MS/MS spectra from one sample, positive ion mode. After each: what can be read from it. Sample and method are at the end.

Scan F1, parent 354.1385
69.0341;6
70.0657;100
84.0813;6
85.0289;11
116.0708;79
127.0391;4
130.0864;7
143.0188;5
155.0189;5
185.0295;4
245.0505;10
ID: Ion formula probably C13H24NO10+. (p = 0.51). tR 3.5 min.
Annotated peaks: 245.0505 C6H13O10+ | 185.0295 C4H9O8+ | 155.0189 C3H7O7+ | 143.0188 C2H7O7+ | 130.0864 C6H12NO2+ | 127.0391 C6H7O3+ | 116.0708 C5H10NO2+ | 85.0289 C4H5O2+ | 84.0813 C5H10N+ | 70.0657 C4H8N+ | 69.0341 C4H5O+

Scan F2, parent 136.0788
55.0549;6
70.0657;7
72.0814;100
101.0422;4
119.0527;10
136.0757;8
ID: Composition C5H14NOS+; not identified further. (p = 1.00). tR 3.4 min.
Annotated peaks: 119.0527 C5H11OS+ | 101.0422 C5H9S+ | 72.0814 C4H10N+ | 70.0657 C4H8N+ | 55.0549 C4H7+

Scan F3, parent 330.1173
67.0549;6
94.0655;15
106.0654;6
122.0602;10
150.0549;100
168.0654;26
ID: Composition C14H20NO8+; not identified further. (p = 0.99). tR 3.5 min.
Annotated peaks: 168.0654 C8H10NO3+ | 150.0549 C8H8NO2+ | 122.0602 C7H8NO+ | 106.0654 C7H8N+ | 94.0655 C6H8N+ | 67.0549 C5H7+

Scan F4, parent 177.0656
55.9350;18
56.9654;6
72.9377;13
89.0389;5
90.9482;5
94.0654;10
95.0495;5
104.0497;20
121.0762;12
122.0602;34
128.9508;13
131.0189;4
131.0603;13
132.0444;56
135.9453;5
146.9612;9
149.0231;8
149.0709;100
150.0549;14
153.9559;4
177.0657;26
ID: Composition C9H9N2O2+; not identified further. (p = 1.00). tR 7.1 min.
Annotated peaks: 177.0657 C9H9N2O2+ (precursor) | 150.0549 C8H8NO2+ | 149.0709 C8H9N2O+ | 132.0444 C8H6NO+ | 131.0603 C8H7N2+ | 122.0602 C7H8NO+ | 121.0762 C7H9N2+ | 104.0497 C7H6N+ | 95.0495 C6H7O+ | 94.0654 C6H8N+ | 89.0389 C7H5+

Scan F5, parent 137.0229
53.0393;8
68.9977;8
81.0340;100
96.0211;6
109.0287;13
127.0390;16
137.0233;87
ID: Composition C7H5O3+; not identified further. Possibly formed in the source. (p = 1.00). tR 7.2 min.
Annotated peaks: 137.0233 C7H5O3+ (precursor) | 109.0287 C6H5O2+ | 81.0340 C5H5O+ | 68.9977 C3HO2+ | 53.0393 C4H5+

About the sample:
Organism: Arabidopsis thaliana
MS platform: Q Exactive
Study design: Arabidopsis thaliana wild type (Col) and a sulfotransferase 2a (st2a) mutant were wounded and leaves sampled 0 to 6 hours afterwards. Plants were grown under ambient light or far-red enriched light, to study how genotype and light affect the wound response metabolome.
Treatment: wounding
Extract: methanol-water (1:1)
Method: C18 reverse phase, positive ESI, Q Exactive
Setting: ambient light
Material: leaves
Time: 3 h after wounding
Genotype: wild type (Col)
Project: Athaliana WT mutant 0-6h positive mode
